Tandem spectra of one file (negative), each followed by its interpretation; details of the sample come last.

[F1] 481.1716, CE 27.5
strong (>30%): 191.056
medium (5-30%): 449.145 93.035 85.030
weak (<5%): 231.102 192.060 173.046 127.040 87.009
Likely formula C23H30O11 ([M-H]-, ion C23H29O11-). Likely class: Organooxygen compounds. Confidence 0.99.
Fragment ions: 449.145 C22H25O10- loss of CH4O | 191.056 C7H11O6- | 93.035 C6H5O- | 85.030 C4H5O2-

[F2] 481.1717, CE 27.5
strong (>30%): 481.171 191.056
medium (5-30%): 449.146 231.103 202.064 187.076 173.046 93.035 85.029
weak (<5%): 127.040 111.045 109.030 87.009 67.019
Likely formula C23H30O11 ([M-H]-, ion C23H29O11-). Likely class: Organooxygen compounds. Confidence 0.99.
Fragment ions: 481.171 C23H29O11- precursor | 449.146 C22H25O10- loss of CH4O | 231.103 C14H15O3- | 191.056 C7H11O6- | 187.076 C12H11O2- | 173.046 C7H9O5- | 93.035 C6H5O- | 87.009 C3H3O3- | 85.029 C4H5O2-

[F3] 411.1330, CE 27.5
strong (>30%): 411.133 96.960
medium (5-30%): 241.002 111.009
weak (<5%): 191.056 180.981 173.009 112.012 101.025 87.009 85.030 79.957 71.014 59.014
Composition C16H27O10S-; not identified further. Confidence 0.99.
Fragment ions: 411.133 C16H27O10S- precursor | 241.002 C6H9O8S- loss of C10H18O2 | 191.056 C7H11O6- | 173.009 C6H5O6- | 111.009 C5H3O3- | 96.960 HO4S- | 87.009 C3H3O3- | 59.014 C2H3O2-

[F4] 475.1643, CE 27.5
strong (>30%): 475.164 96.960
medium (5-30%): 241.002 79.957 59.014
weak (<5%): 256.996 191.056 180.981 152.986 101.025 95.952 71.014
Likely formula C21H32O10S ([M-H]-, ion C21H31O10S-). Confidence 0.98.
Fragment ions: 475.164 C21H31O10S- precursor | 241.002 C6H9O8S- | 152.986 C3H5O5S- | 96.960 HO4S- | 59.014 C2H3O2-

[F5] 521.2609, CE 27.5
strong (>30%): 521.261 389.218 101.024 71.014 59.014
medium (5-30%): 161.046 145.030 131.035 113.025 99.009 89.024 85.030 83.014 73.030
Composition C24H41O12-; not identified further. Confidence 1.00.
Fragment ions: 521.261 C24H41O12- precursor | 389.218 C19H33O8- loss of C5H8O4 | 161.046 C6H9O5- | 145.030 C9H5O2- | 131.035 C5H7O4- | 113.025 C5H5O3- | 101.024 C4H5O3- | 99.009 C4H3O3- | 89.024 C3H5O3- | 85.030 C4H5O2- | 83.014 C4H3O2- | 73.030 C3H5O2- | 71.014 C3H3O2- | 59.014 C2H3O2-

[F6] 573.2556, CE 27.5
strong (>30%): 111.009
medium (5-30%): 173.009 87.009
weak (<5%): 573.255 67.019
Composition C27H41O13-; not identified further. Confidence 0.99.
Fragment ions: 573.255 C27H41O13- precursor | 173.009 C6H5O6- | 111.009 C5H3O3- | 87.009 C3H3O3-

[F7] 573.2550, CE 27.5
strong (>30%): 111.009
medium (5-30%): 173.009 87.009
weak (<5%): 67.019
Composition C27H41O13-; not identified further. Confidence 0.99.
Fragment ions: 173.009 C6H5O6- | 111.009 C5H3O3- | 87.009 C3H3O3-

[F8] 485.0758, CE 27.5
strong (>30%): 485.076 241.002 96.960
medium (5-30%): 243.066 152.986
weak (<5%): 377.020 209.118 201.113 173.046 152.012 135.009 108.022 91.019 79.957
Likely formula C20H22O12S ([M-H]-, ion C20H21O12S-). Confidence 0.94.
Fragment ions: 485.076 C20H21O12S- precursor | 243.066 C14H11O4- | 241.002 C6H9O8S- | 152.986 C3H5O5S- | 96.960 HO4S-

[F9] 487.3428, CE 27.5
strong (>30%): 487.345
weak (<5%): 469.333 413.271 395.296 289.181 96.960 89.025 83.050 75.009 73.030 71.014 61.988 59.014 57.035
Composition C30H47O5-; not identified further. Confidence 1.00.
Fragment ions: 487.345 C30H47O5- precursor | 469.333 C30H45O4- loss of H2O | 413.271 C26H37O4- loss of C4H10O | 395.296 C27H39O2- loss of C3H8O3 | 289.181 C18H25O3- loss of C12H22O2 | 89.025 C3H5O3- | 83.050 C5H7O- | 75.009 C2H3O3- | 73.030 C3H5O2- | 71.014 C3H3O2- | 59.014 C2H3O2- | 57.035 C3H5O-

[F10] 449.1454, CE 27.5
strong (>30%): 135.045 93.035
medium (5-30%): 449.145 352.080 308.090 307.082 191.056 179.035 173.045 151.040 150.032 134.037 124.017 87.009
Likely formula C22H26O10 ([M-H]-, ion C22H25O10-). Likely class: Organooxygen compounds. Confidence 0.94.
Fragment ions: 449.145 C22H25O10- precursor | 352.080 C16H16O9-• | 308.090 C15H16O7-• | 307.082 C15H15O7- loss of C7H10O3 | 191.056 C7H11O6- | 179.035 C9H7O4- | 173.045 C7H9O5- | 151.040 C8H7O3- | 135.045 C8H7O2- | 134.037 C8H6O2-• | 93.035 C6H5O- | 87.009 C3H3O3-

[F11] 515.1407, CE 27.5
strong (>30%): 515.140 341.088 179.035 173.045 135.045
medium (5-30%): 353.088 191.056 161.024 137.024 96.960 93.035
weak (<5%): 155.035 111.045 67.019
Composition C22H27O14-; not identified further. Confidence 1.00.
Fragment ions: 515.140 C22H27O14- precursor | 353.088 C16H17O9- loss of C6H10O5 | 341.088 C15H17O9- loss of C7H10O5 | 191.056 C7H11O6- | 179.035 C9H7O4- | 173.045 C7H9O5- | 161.024 C9H5O3- | 137.024 C7H5O3- | 135.045 C8H7O2- | 111.045 C6H7O2- | 93.035 C6H5O- | 67.019 C4H3O-

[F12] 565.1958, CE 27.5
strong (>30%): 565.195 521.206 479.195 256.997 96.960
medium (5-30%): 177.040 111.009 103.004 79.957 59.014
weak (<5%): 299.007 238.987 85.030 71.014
Likely formula C24H38O13S ([M-H]-, ion C24H37O13S-). Confidence 0.97.
Fragment ions: 565.195 C24H37O13S- precursor | 521.206 C23H37O11S- loss of CO2 | 256.997 C6H9O9S- | 238.987 C6H7O8S- | 177.040 C6H9O6- | 111.009 C5H3O3- | 103.004 C3H3O4- | 96.960 HO4S- | 85.030 C4H5O2- | 71.014 C3H3O2- | 59.014 C2H3O2-

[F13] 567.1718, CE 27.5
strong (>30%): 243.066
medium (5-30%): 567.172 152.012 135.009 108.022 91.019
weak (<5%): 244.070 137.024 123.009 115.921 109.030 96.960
Likely formula C26H32O14 ([M-H]-, ion C26H31O14-). Confidence 0.99.
Fragment ions: 567.172 C26H31O14- precursor | 243.066 C14H11O4- | 152.012 C7H4O4-• | 108.022 C6H4O2-•

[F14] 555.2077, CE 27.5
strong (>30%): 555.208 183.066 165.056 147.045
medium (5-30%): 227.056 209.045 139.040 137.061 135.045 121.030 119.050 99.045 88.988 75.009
Tentative composition C26H35O13-. Confidence 0.85.
Fragment ions: 555.208 C26H35O13- precursor | 227.056 C10H11O6- | 209.045 C10H9O5- | 183.066 C9H11O4- | 165.056 C9H9O3- | 147.045 C9H7O2- | 139.040 C7H7O3- | 137.061 C8H9O2- | 135.045 C8H7O2- | 121.030 C7H5O2- | 119.050 C8H7O- | 99.045 C5H7O2- | 88.988 C2HO4- | 75.009 C2H3O3-

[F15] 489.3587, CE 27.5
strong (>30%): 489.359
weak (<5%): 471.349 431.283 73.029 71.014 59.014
Likely formula C30H50O5 ([M-H]-, ion C30H49O5-). Confidence 0.84.
Fragment ions: 489.359 C30H49O5- precursor | 471.349 C30H47O4- loss of H2O | 73.029 C3H5O2- | 71.014 C3H3O2- | 59.014 C2H3O2-

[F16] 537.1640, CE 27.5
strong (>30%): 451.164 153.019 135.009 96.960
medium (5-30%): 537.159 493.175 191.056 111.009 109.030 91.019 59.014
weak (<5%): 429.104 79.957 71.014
Likely formula C25H30O13 ([M-H]-, ion C25H29O13-). Confidence 0.95.
Candidates for C25H30O13 [M-H]-, with the chance of each: O=C(OCc1ccccc1)c1c(O)cccc1OC1OC(COC2OCC(O)(CO)C2O)C(O)C(O)C1O (8%) | O=C(OCc1ccccc1)c1c(O)cccc1OC1OC(CO)C(O)C(O)C1OC1OCC(O)(CO)C1O (6%) | something else (86%)
Fragment ions: 537.159 C25H29O13- precursor | 429.104 C18H21O12- loss of C7H8O | 191.056 C7H11O6- | 153.019 C7H5O4- | 111.009 C5H3O3- | 109.030 C6H5O2- | 71.014 C3H3O2- | 59.014 C2H3O2-

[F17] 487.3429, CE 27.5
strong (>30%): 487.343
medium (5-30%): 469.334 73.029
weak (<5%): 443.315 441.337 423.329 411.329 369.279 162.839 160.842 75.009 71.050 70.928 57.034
Composition C30H47O5-; not identified further. Likely class: Steroids and steroid derivatives. Confidence 1.00.
Fragment ions: 487.343 C30H47O5- precursor | 469.334 C30H45O4- loss of H2O | 423.329 C29H43O2- loss of CH2O2 + H2O | 75.009 C2H3O3- | 73.029 C3H5O2- | 71.050 C4H7O- | 57.034 C3H5O-

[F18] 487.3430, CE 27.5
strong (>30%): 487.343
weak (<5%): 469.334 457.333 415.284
Composition C30H47O5-; not identified further. Confidence 1.00.
Fragment ions: 487.343 C30H47O5- precursor | 469.334 C30H45O4- loss of H2O | 457.333 C29H45O4- loss of CH2O

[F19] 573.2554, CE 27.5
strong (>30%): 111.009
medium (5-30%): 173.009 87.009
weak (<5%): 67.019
Composition C27H41O13-; not identified further. Confidence 0.99.
Fragment ions: 173.009 C6H5O6- | 111.009 C5H3O3- | 87.009 C3H3O3-

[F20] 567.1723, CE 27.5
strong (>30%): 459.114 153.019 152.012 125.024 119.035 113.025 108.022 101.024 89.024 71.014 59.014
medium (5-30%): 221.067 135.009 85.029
Level 4: C26H31O14-.
Fragment ions: 459.114 C19H23O13- loss of C7H8O | 221.067 C8H13O7- | 153.019 C7H5O4- | 152.012 C7H4O4-• | 125.024 C6H5O3- | 119.035 C4H7O4- | 113.025 C5H5O3- | 108.022 C6H4O2-• | 101.024 C4H5O3- | 89.024 C3H5O3- | 85.029 C4H5O2- | 71.014 C3H3O2- | 59.014 C2H3O2-

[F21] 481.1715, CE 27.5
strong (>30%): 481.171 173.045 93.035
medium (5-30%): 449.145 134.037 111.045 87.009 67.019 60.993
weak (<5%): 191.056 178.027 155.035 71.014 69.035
Likely formula C23H30O11 ([M-H]-, ion C23H29O11-). Likely class: Organooxygen compounds. Confidence 0.95.
Fragment ions: 481.171 C23H29O11- precursor | 449.145 C22H25O10- loss of CH4O | 173.045 C7H9O5- | 134.037 C8H6O2-• | 111.045 C6H7O2- | 93.035 C6H5O- | 87.009 C3H3O3- | 71.014 C3H3O2- | 67.019 C4H3O- | 60.993 CHO3-

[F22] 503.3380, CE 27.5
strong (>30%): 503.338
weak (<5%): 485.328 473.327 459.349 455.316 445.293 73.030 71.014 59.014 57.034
Likely formula C30H48O6 ([M-H]-, ion C30H47O6-). Confidence 0.99.
Fragment ions: 503.338 C30H47O6- precursor | 485.328 C30H45O5- loss of H2O | 459.349 C29H47O4- loss of CO2 | 73.030 C3H5O2- | 71.014 C3H3O2- | 59.014 C2H3O2- | 57.034 C3H5O-

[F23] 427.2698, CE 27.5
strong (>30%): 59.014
Composition C23H39O7-; not identified further. Confidence 0.98.
Fragment ions: 59.014 C2H3O2-

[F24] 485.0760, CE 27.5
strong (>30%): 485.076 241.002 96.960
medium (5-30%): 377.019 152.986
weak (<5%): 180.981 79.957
Likely formula C20H22O12S ([M-H]-, ion C20H21O12S-). Confidence 0.96.
Fragment ions: 485.076 C20H21O12S- precursor | 377.019 C13H13O11S- loss of C7H8O | 241.002 C6H9O8S- | 152.986 C3H5O5S- | 96.960 HO4S-

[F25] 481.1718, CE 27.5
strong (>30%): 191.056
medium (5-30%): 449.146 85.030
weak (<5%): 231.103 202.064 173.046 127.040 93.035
Likely formula C23H30O11 ([M-H]-, ion C23H29O11-). Likely class: Organooxygen compounds. Confidence 0.99.
Fragment ions: 449.146 C22H25O10- loss of CH4O | 191.056 C7H11O6- | 93.035 C6H5O- | 85.030 C4H5O2-

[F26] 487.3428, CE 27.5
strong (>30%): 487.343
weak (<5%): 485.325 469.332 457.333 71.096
Composition C30H47O5-; not identified further. Likely class: Prenol lipids. Confidence 1.00.
Fragment ions: 487.343 C30H47O5- precursor | 469.332 C30H45O4- loss of H2O | 457.333 C29H45O4- loss of CH2O

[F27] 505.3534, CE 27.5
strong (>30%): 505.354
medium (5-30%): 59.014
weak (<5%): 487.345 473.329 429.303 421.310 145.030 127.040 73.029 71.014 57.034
Likely formula C30H50O6 ([M-H]-, ion C30H49O6-). Confidence 0.99.
Candidates for C30H50O6 [M-H]-, with the chance of each: CC(CCC(O)C(C)(O)CO)C1CCC2(C)C3CCC4C(C)(C(=O)O)C(O)CCC45CC35CCC12C (in silico) (9%) | Gymnemagenin, CC1(C)CC2C3=CCC4C5(C)CCC(O)C(C)(CO)C5CCC4(C)C3(C)CC(O)C2(CO)C(O)C1O (7%) | something else (84%)
Fragment ions: 505.354 C30H49O6- precursor | 487.345 C30H47O5- loss of H2O | 473.329 C29H45O5- loss of CH4O | 429.303 C27H41O4- loss of C3H8O2 | 73.029 C3H5O2- | 59.014 C2H3O2-

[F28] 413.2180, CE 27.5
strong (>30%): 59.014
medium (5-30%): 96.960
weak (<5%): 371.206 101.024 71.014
Composition C21H33O8-; not identified further. Confidence 1.00.
Fragment ions: 71.014 C3H3O2- | 59.014 C2H3O2-

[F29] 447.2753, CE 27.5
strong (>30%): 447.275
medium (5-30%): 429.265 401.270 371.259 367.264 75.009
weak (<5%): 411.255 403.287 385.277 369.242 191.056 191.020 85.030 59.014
Composition C26H39O6-; not identified further. Confidence 0.98.
Fragment ions: 447.275 C26H39O6- precursor | 429.265 C26H37O5- loss of H2O | 411.255 C26H35O4- loss of 2 H2O | 403.287 C25H39O4- loss of CO2 | 401.270 C25H37O4- loss of CH2O2 | 371.259 C24H35O3- loss of C2H4O3 | 367.264 C25H35O2- loss of CH4O4 | 191.056 C7H11O6- | 85.030 C4H5O2- | 75.009 C2H3O3- | 59.014 C2H3O2-

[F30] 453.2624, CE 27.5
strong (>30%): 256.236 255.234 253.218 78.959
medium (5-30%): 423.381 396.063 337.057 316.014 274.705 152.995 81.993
No annotation.

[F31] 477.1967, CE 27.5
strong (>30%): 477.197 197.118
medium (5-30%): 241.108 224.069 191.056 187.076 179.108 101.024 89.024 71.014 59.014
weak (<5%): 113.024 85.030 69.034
Likely formula C21H34O12 ([M-H]-, ion C21H33O12-). Confidence 0.92.
Fragment ions: 477.197 C21H33O12- precursor | 241.108 C12H17O5- | 224.069 C11H12O5-• | 197.118 C11H17O3- | 191.056 C7H11O6- | 187.076 C12H11O2- | 179.108 C11H15O2- | 113.024 C5H5O3- | 101.024 C4H5O3- | 89.024 C3H5O3- | 85.030 C4H5O2- | 71.014 C3H3O2- | 69.034 C4H5O- | 59.014 C2H3O2-

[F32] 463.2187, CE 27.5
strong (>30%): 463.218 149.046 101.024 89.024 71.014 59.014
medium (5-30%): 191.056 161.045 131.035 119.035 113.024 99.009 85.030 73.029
Likely formula C21H36O11 ([M-H]-, ion C21H35O11-). Likely class: Prenol lipids. Confidence 0.97.
Fragment ions: 463.218 C21H35O11- precursor | 191.056 C7H11O6- | 161.045 C6H9O5- | 149.046 C5H9O5- | 131.035 C5H7O4- | 119.035 C4H7O4- | 113.024 C5H5O3- | 101.024 C4H5O3- | 99.009 C4H3O3- | 89.024 C3H5O3- | 85.030 C4H5O2- | 73.029 C3H5O2- | 71.014 C3H3O2- | 59.014 C2H3O2-

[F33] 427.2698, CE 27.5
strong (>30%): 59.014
Composition C23H39O7-; not identified further. Confidence 0.98.
Fragment ions: 59.014 C2H3O2-

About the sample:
Species named by the depositors: Gardenia jasminoides
Mass spectrometer: Q Exactive
Title: Reference metabolome of Gardenia jasminoides, several tissues, redundant spectra removed
